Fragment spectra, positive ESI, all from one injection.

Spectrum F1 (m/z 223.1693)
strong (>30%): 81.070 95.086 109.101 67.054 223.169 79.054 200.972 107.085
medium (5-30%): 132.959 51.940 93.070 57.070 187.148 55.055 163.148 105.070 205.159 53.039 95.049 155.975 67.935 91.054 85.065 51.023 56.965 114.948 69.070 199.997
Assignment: Composition C14H23O2+; not identified further. Estimated probability 1.00. Observed at 10.3 min.
Peak assignments: 223.169 C14H23O2+ (precursor) | 205.159 C14H21O+ loss of H2O | 187.148 C14H19+ loss of 2 H2O | 163.148 C12H19+ loss of C2H4O2 | 109.101 C8H13+ | 107.085 C8H11+ | 105.070 C8H9+ | 95.086 C7H11+ | 95.049 C6H7O+ | 93.070 C7H9+ | 91.054 C7H7+ | 85.065 C5H9O+ | 81.070 C6H9+ | 79.054 C6H7+ | 69.070 C5H9+ | 67.054 C5H7+ | 57.070 C4H9+ | 55.055 C4H7+ | 53.039 C4H5+ | 51.023 C4H3+

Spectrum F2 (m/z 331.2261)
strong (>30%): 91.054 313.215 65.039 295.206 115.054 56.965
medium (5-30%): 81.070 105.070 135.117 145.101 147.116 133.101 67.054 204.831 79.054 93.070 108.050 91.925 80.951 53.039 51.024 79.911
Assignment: Composition C21H31O3+; not identified further. Estimated probability 1.00. Observed at 7.1 min.
Peak assignments: 313.215 C21H29O2+ loss of H2O | 295.206 C21H27O+ loss of 2 H2O | 147.116 C11H15+ | 145.101 C11H13+ | 135.117 C10H15+ | 133.101 C10H13+ | 115.054 C9H7+ | 105.070 C8H9+ | 93.070 C7H9+ | 91.054 C7H7+ | 81.070 C6H9+ | 79.054 C6H7+ | 67.054 C5H7+ | 65.039 C5H5+ | 53.039 C4H5+ | 51.024 C4H3+

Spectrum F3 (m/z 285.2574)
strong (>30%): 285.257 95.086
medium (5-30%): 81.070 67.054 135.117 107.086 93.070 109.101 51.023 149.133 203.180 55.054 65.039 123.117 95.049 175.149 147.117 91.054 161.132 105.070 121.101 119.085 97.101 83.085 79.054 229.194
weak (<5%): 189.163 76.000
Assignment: Composition C21H33+; not identified further. Estimated probability 0.99. Observed at 9.5 min.
Peak assignments: 285.257 C21H33+ (precursor) | 229.194 C17H25+ loss of C4H8 | 203.180 C15H23+ loss of C6H10 | 189.163 C14H21+ loss of C7H12 | 175.149 C13H19+ | 161.132 C12H17+ | 149.133 C11H17+ | 147.117 C11H15+ | 135.117 C10H15+ | 123.117 C9H15+ | 121.101 C9H13+ | 119.085 C9H11+ | 109.101 C8H13+ | 107.086 C8H11+ | 105.070 C8H9+ | 97.101 C7H13+ | 95.086 C7H11+ | 93.070 C7H9+ | 91.054 C7H7+ | 83.085 C6H11+ | 81.070 C6H9+ | 79.054 C6H7+ | 67.054 C5H7+ | 65.039 C5H5+ | 55.054 C4H7+ | 51.023 C4H3+

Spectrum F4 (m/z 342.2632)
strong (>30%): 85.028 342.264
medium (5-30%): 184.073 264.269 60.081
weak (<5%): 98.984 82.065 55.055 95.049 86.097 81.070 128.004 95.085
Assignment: Best ion formula, uncertain: C19H36NO4+. Estimated probability 0.75. Observed at 10.7 min.
Peak assignments: 342.264 C19H36NO4+ (precursor) | 264.269 C18H34N+ loss of CH2O4 | 184.073 C9H12O4+• | 85.028 C4H5O2+ | 60.081 C3H10N+

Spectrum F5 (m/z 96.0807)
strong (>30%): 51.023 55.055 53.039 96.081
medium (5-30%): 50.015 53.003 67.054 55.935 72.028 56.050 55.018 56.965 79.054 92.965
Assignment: Composition C6H10N+; not identified further. Estimated probability 0.99. Observed at 8.0 min.
Peak assignments: 96.081 C6H10N+ (precursor) | 79.054 C6H7+ loss of NH3 | 67.054 C5H7+ loss of CH3N | 56.050 C3H6N+ loss of C3H4 | 55.055 C4H7+ loss of C2H3N | 53.039 C4H5+ loss of C2H5N | 51.023 C4H3+ loss of C2H7N | 50.015 C4H2+•

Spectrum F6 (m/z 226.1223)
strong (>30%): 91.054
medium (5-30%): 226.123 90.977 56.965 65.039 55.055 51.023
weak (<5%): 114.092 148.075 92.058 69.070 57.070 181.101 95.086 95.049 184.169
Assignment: Composition C15H16NO+; not identified further. Estimated probability 0.99. Observed at 10.5 min.
Peak assignments: 226.123 C15H16NO+ (precursor) | 148.075 C9H10NO+ loss of C6H6 | 91.054 C7H7+ | 65.039 C5H5+ | 55.055 C4H7+ | 51.023 C4H3+

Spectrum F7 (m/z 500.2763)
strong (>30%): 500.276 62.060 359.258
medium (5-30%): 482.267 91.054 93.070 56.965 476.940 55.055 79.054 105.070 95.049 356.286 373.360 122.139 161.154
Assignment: Lipid: LPE 20:5 (C25H42NO7P, [M+H]+). Observed at 11.4 min.
Peak assignments: 500.276 C25H43NO7P+ (precursor) | 482.267 C25H41NO6P+ loss of H2O | 359.258 C23H35O3+ | 161.154 C9H21O2+ | 105.070 C8H9+ | 95.049 C6H7O+ | 93.070 C7H9+ | 91.054 C7H7+ | 79.054 C6H7+ | 62.060 C2H8NO+ | 55.055 C4H7+

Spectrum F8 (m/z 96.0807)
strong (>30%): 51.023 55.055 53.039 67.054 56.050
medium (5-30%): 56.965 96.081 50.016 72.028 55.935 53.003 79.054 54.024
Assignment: Composition C6H10N+; not identified further. Estimated probability 0.99. Observed at 8.5 min.
Peak assignments: 96.081 C6H10N+ (precursor) | 79.054 C6H7+ loss of NH3 | 67.054 C5H7+ loss of CH3N | 56.050 C3H6N+ loss of C3H4 | 55.055 C4H7+ loss of C2H3N | 53.039 C4H5+ loss of C2H5N | 51.023 C4H3+ loss of C2H7N | 50.016 C4H2+•

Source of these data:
Organism or sample type: Homo sapiens
Instrument: Q Exactive
Material: plasma
Clinical group: first episode psychosis
Study: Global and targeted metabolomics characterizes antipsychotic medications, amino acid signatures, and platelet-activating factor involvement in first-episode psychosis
